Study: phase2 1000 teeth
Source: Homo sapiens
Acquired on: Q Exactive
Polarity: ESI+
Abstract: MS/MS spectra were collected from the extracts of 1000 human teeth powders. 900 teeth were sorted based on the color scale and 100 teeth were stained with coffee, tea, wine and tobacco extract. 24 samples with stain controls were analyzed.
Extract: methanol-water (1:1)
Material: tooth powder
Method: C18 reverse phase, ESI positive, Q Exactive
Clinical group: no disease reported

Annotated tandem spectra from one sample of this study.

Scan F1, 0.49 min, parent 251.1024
86.0965 (8), 87.0554 (13, C3H7N2O+ (C9H8O3 lost)), 107.0492 (64, C7H7O+ (C5H8N2O3 lost)), 110.0713 (19), 119.0491 (5, C8H7O+ (C4H8N2O3 lost)), 136.0757 (100, C8H10NO+ (C4H5NO3 lost)), 145.0607 (26, C5H9N2O3+ (C7H6O lost)), 160.0757 (11, C10H10NO+ (C2H5NO3 lost)), 166.0610 (7), 178.0861 (23, C10H12NO2+ (C2H3NO2 lost)), 178.1340 (6), 205.0966 (5, C11H13N2O2+ (CH2O2 lost)), 223.1078 (61, C11H15N2O3+ (CO lost)), 251.1014 (69, C12H15N2O4+ (precursor))
Interpretation: Likely formula C12H14N2O4 ([M+H]+, ion C12H15N2O4+).
Ranked candidates: Cyclo-(D-seryl-tyrosyl), O=C1NC(Cc2ccc(O)cc2)C(=O)NC1CO as [M+H]+, p=0.46; Ser-Tyr, NC(CO)C(=O)NC(Cc1ccc(O)cc1)C(=O)O as [M+H-H2O]+, p=0.05; something else, p=0.49

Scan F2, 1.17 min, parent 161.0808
75.0443 (5, C3H7O2+ (C4H6O2 lost)), 84.0445 (4), 87.0441 (76, C4H7O2+ (C3H6O2 lost)), 137.9865 (6), 143.0703 (100, C7H11O3+ (H2O lost)), 144.0807 (71), 149.0122 (9), 158.0127 (5)
Interpretation: Likely formula C7H12O4 ([M+H]+, ion C7H13O4+).
Ranked candidates for C7H12O4 [M+H]+: 1,3-dihydroxypropan-2-yl (Z)-but-2-enoate, CC=CC(=O)OC(CO)CO, p=0.10; 2,3-dihydroxypropyl 2-methylprop-2-enoate, C=C(C)C(=O)OCC(O)CO, p=0.04; 2,3-dihydroxypropyl but-3-enoate, C=CCC(=O)OCC(O)CO, p=0.04; something else, p=0.82

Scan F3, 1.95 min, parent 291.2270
88.0393 (3, C3H6NO2+), 89.0597 (6), 98.0964 (3), 107.0703 (7, C4H11O3+ (C10H20N2O lost)), 142.1591 (3, C9H20N+ (C5H11NO4 lost)), 168.1383 (7), 185.1648 (71, C10H21N2O+ (C4H10O3 lost)), 212.1644 (11, C12H22NO2+ (C2H9NO2 lost)), 229.1912 (2), 291.2274 (100, C14H31N2O4+ (precursor))
Interpretation: Likely formula C14H30N2O4 ([M+H]+, ion C14H31N2O4+). Likely class: Carboxylic acids and derivatives.

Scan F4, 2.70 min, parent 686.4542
98.0964 (4), 168.1383 (25, C10H18NO+), 185.1646 (6, C10H21N2O+), 211.1441 (3), 229.1546 (4, C11H21N2O3+), 229.1905 (9, C12H25N2O2+), 255.1700 (6, C13H23N2O3+), 273.1807 (100, C13H25N2O4+), 317.2082 (4), 335.2175 (40, C15H31N2O6+)
Interpretation: Likely formula C15H30N2O6 ([2M+NH4]+, ion C30H64N5O12+). Likely class: Carboxylic acids and derivatives. This ion alone may not settle the call.

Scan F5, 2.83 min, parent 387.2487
90.0549 (4), 113.0596 (100, C6H9O2+), 131.0702 (3), 154.1590 (4), 197.1648 (11, C11H21N2O+ (C8H14O5 lost)), 257.1858 (17, C13H25N2O3+ (C6H10O3 lost)), 327.2276 (6, C17H31N2O4+ (C2H4O2 lost)), 387.2491 (61, C19H35N2O6+ (precursor))
Interpretation: Likely formula C19H34N2O6 ([M+H]+, ion C19H35N2O6+). Likely class: Carboxylic acids and derivatives.

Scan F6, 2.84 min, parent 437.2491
75.0443 (6, C3H7O2+), 88.0395 (17, C3H6NO2+), 89.0598 (7, C4H9O2+), 113.0596 (9, C6H9O2+), 147.0652 (100, C6H11O4+), 168.1384 (31, C10H18NO+), 185.1653 (6, C10H21N2O+), 229.1917 (9, C12H25N2O2+), 255.1703 (74, C13H23N2O3+ (C6H14O6 lost)), 273.1809 (48, C13H25N2O4+ (C6H12O5 lost)), 317.2070 (47, C15H29N2O5+ (C4H8O4 lost)), 357.2024 (6, C17H29N2O6+ (C2H8O3 lost)), 375.2126 (9, C17H31N2O7+ (C2H6O2 lost)), 437.2445 (7, C19H37N2O9+ (precursor))
Interpretation: Likely formula C19H36N2O9 ([M+H]+, ion C19H37N2O9+).

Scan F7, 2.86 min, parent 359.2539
88.0393 (7, C3H6NO2+), 113.0596 (99, C6H9O2+), 142.1589 (5, C9H20N+), 168.1382 (5, C10H18NO+ (C8H17NO4 lost)), 175.0964 (4, C8H15O4+ (C10H20N2O lost)), 185.1648 (56, C10H21N2O+ (C8H14O4 lost)), 212.1644 (24, C12H22NO2+ (C6H13NO3 lost)), 229.1909 (8, C12H25N2O2+ (C6H10O3 lost)), 253.1908 (3), 359.2540 (100, C18H35N2O5+ (precursor))
Interpretation: Likely formula C18H34N2O5 ([M+H]+, ion C18H35N2O5+).

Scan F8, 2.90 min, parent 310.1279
99.0440 (7, C5H7O2+), 122.0600 (23, C7H8NO+ (C8H12O5 lost)), 127.0866 (6), 150.0549 (4), 166.0499 (11, C8H8NO3+ (C7H12O3 lost)), 166.0863 (4, C9H12NO2+ (C6H8O4 lost)), 178.0862 (37, C10H12NO2+ (C5H8O4 lost)), 194.0812 (100, C10H12NO3+ (C5H8O3 lost)), 264.1228 (28, C14H18NO4+ (CH2O2 lost)), 282.1329 (6, C14H20NO5+ (CO lost)), 310.1277 (6, C15H20NO6+ (precursor))
Interpretation: Likely formula C15H19NO6 ([M+H]+, ion C15H20NO6+).

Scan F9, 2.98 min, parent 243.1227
81.0701 (7, C6H9+ (C6H10O5 lost)), 91.0543 (4), 93.0698 (4), 95.0855 (7, C7H11+ (C5H8O5 lost)), 99.0442 (3), 101.0597 (17, C5H9O2+ (C7H10O3 lost)), 109.1012 (25, C8H13+ (C4H6O5 lost)), 119.0704 (8, C5H11O3+ (C7H8O2 lost)), 119.0854 (7, C9H11+ (C3H8O5 lost)), 137.0962 (12, C9H13O+ (C3H6O4 lost)), 155.1067 (6, C9H15O2+ (C3H4O3 lost)), 199.1329 (100, C11H19O3+ (CO2 lost)), 211.0966 (4, C11H15O4+ (CH4O lost)), 243.1219 (22, C12H19O5+ (precursor))
Interpretation: Ion formula probably C12H19O5+. May be an in-source fragment.

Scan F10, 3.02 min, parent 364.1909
113.0596 (10, C6H9O2+), 168.0806 (1), 182.0963 (3, C13H12N+ (C10H14O3 lost)), 183.1041 (3), 196.1119 (8, C14H14N+ (C9H12O3 lost)), 276.1379 (1), 278.1187 (1), 294.1486 (2, C19H20NO2+ (C4H6O lost)), 306.1121 (2, C19H16NO3+ (C4H10 lost)), 307.1198 (2), 321.1357 (3), 322.1435 (41, C20H20NO3+ (C3H6 lost)), 336.1956 (9, C22H26NO2+ (CO lost)), 364.1908 (100, C23H26NO3+ (precursor))
Interpretation: Ion formula probably C23H26NO3+.
Ranked candidates: CCC[n+]1c(C=Cc2c(OC)cc(OC)cc2OC)ccc2ccccc21 as [M]+, p=0.12; CC=CC1Oc2ccc(O)c(OC)c2-c2ccc3c(c21)C(C)=CC(C)(C)N3 as [M+H]+, p=0.05; COc1ccc(-c2nc3c(C)cc(C)cc3c(C(=O)OC(C)C)c2C)cc1 as [M+H]+, p=0.04; something else, p=0.79

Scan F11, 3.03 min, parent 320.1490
113.0596 (16, C6H9O2+), 143.0703 (12, C7H11O3+ (C10H11NO2 lost)), 151.1122 (3), 192.1017 (14, C11H14NO2+ (C6H8O3 lost)), 211.0963 (9, C11H15O4+ (C6H7NO lost)), 216.0658 (9, C12H10NO3+ (C5H12O2 lost)), 217.1074 (6, C10H17O5+ (C7H5N lost)), 234.1124 (23, C13H16NO3+ (C4H6O2 lost)), 244.0967 (100, C14H14NO3+ (C3H8O2 lost)), 262.1075 (8, C14H16NO4+ (C3H6O lost)), 285.1703 (5), 302.1387 (16, C17H20NO4+ (H2O lost)), 305.1409 (6)
Interpretation: Likely formula C17H21NO5 ([M+H]+, ion C17H22NO5+).

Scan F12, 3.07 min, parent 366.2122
89.0597 (11, C4H9O2+), 113.0596 (100, C6H9O2+), 133.0859 (14, C6H13O3+), 167.1067 (5, C10H15O2+ (C6H17NO6 lost)), 175.0965 (5, C8H15O4+ (C8H17NO4 lost)), 273.1692 (5, C14H25O5+ (C2H7NO3 lost)), 317.1592 (9, C15H25O7+ (CH7NO lost)), 320.1494 (6), 331.1749 (18, C16H27O7+ (H2O + NH3 lost))
Interpretation: Likely formula C16H28O8 ([M+NH4]+, ion C16H32NO8+).

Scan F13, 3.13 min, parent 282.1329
94.0651 (7, C6H8N+ (C8H12O5 lost)), 99.0441 (100, C5H7O2+ (C9H13NO3 lost)), 117.0546 (21, C5H9O3+ (C9H11NO2 lost)), 120.0444 (14, C7H6NO+ (C7H14O4 lost)), 138.0549 (42, C7H8NO2+ (C7H12O3 lost)), 150.0548 (10, C8H8NO2+ (C6H12O3 lost)), 166.0863 (66, C9H12NO2+ (C5H8O3 lost)), 178.0862 (70, C10H12NO2+ (C4H8O3 lost)), 207.1017 (3), 236.0916 (10, C12H14NO4+ (C2H6O lost)), 282.1332 (94, C14H20NO5+ (precursor))
Interpretation: Likely formula C14H19NO5 ([M+H]+, ion C14H20NO5+).

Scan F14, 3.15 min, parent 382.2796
84.0557 (4), 97.0648 (18, C6H9O+), 113.0597 (15, C6H9O2+), 114.0631 (6), 115.0754 (100, C6H11O2+), 117.0910 (8, C6H13O2+), 173.1178 (4), 296.2156 (3)
Interpretation: Likely formula C18H36O7 ([M+NH4]+, ion C18H40NO7+).
Ranked candidates for C18H36O7 [M+NH4]+: CC(O)COC(C)COC(C)COC(C)COC(C)COCC1CO1 (in silico), p=0.07; CC(O)COC(C)COCC(C)OCC(C)OCC1COC(C)(C)O1, p=0.04; CC(=O)COCC(C)OCC(C)OCC(C)OCC(C)OCC(C)O (in silico), p=0.03; something else, p=0.86

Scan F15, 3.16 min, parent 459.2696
87.0441 (5, C4H7O2+), 88.0393 (20, C3H6NO2+), 97.0648 (31, C6H9O+), 107.0702 (5, C4H11O3+), 168.1382 (13, C10H18NO+), 169.0859 (49, C9H13O3+), 187.0966 (4, C9H15O4+), 212.1644 (6, C12H22NO2+), 229.1908 (7, C12H25N2O2+), 255.1701 (61, C13H23N2O3+), 273.1808 (13, C13H25N2O4+ (C9H14O4 lost)), 317.2069 (100, C15H29N2O5+ (C7H10O3 lost)), 397.2336 (3)
Interpretation: Likely formula C22H38N2O8 ([M+H]+, ion C22H39N2O8+).

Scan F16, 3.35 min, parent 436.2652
88.0393 (4, C3H6NO2+), 113.0596 (49, C6H9O2+), 129.0545 (100, C6H9O3+), 168.1382 (16, C10H18NO+), 229.1908 (4), 255.1701 (46, C13H23N2O3+ (C6H15NO5 lost)), 273.1805 (28, C13H25N2O4+ (C6H13NO4 lost)), 317.2068 (11, C15H29N2O5+ (C4H9NO3 lost)), 357.2019 (7, C17H29N2O6+ (C2H9NO2 lost)), 419.2386 (6, C19H35N2O8+ (NH3 lost))
Interpretation: Likely formula C19H34N2O8 ([M+NH4]+, ion C19H38N3O8+).

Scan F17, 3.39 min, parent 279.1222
80.9479 (13), 85.0648 (17, C5H9O+ (C10H10O4 lost)), 113.0597 (42, C6H9O2+ (C9H10O3 lost)), 119.0855 (16, C9H11+ (C6H8O5 lost)), 127.0753 (17, C7H11O2+ (C8H8O3 lost)), 128.0789 (21), 133.0648 (17, C9H9O+ (C6H10O4 lost)), 143.0703 (100, C7H11O3+ (C8H8O2 lost)), 147.0801 (15, C10H11O+ (C5H8O4 lost)), 149.0232 (36, C8H5O3+ (C7H14O2 lost)), 161.0963 (16, C11H13O+ (C4H6O4 lost)), 161.1325 (49, C12H17+ (C3H2O5 lost)), 177.1275 (39, C12H17O+ (C3H2O4 lost)), 189.1273 (69, C13H17O+ (C2H2O4 lost))
Interpretation: Ion formula C15H19O5+; adduct and structure open.

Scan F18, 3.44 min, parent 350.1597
113.0597 (18, C6H9O2+), 135.0803 (40, C9H11O+), 151.0754 (5, C9H11O2+ (C9H13NO4 lost)), 155.1066 (8, C9H15O2+ (C9H9NO4 lost)), 172.0752 (6, C11H10NO+ (C7H14O5 lost)), 178.0859 (5, C10H12NO2+ (C8H12O4 lost)), 179.1068 (6, C11H15O2+ (C7H9NO4 lost)), 180.1021 (8, C10H14NO2+ (C8H10O4 lost)), 218.1183 (6, C13H16NO2+ (C5H8O4 lost)), 246.1122 (13, C14H16NO3+ (C4H8O3 lost)), 286.1430 (5, C17H20NO3+ (CH2O2 + H2O lost)), 304.1538 (100, C17H22NO4+ (CH2O2 lost)), 332.1497 (7, C18H22NO5+ (H2O lost)), 350.1611 (16, C18H24NO6+ (precursor))
Interpretation: Likely formula C18H23NO6 ([M+H]+, ion C18H24NO6+).

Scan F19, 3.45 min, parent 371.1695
87.0441 (18, C4H7O2+), 113.0596 (6, C6H9O2+), 143.0703 (64, C7H11O3+), 211.0965 (100, C11H15O4+ (C7H12O4 lost)), 229.1071 (9, C11H17O5+ (C7H10O3 lost))
Interpretation: Ion formula probably C18H27O8+.

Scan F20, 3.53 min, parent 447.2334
88.0393 (22, C3H6NO2+), 113.0596 (6, C6H9O2+), 129.0546 (7, C6H9O3+), 142.1591 (4, C9H20N+), 157.0495 (5, C7H9O4+), 168.1384 (4, C10H18NO+), 201.0757 (6, C9H13O5+), 212.1648 (5, C12H22NO2+), 219.0863 (9, C9H15O6+), 229.1909 (10, C12H25N2O2+), 255.1702 (100, C13H23N2O3+ (C7H12O6 lost)), 273.1804 (10, C13H25N2O4+ (C7H10O5 lost)), 317.2073 (3), 447.2349 (24, C20H35N2O9+ (precursor))
Interpretation: Ion formula C20H35N2O9+; adduct and structure open. This ion alone may not settle the call.
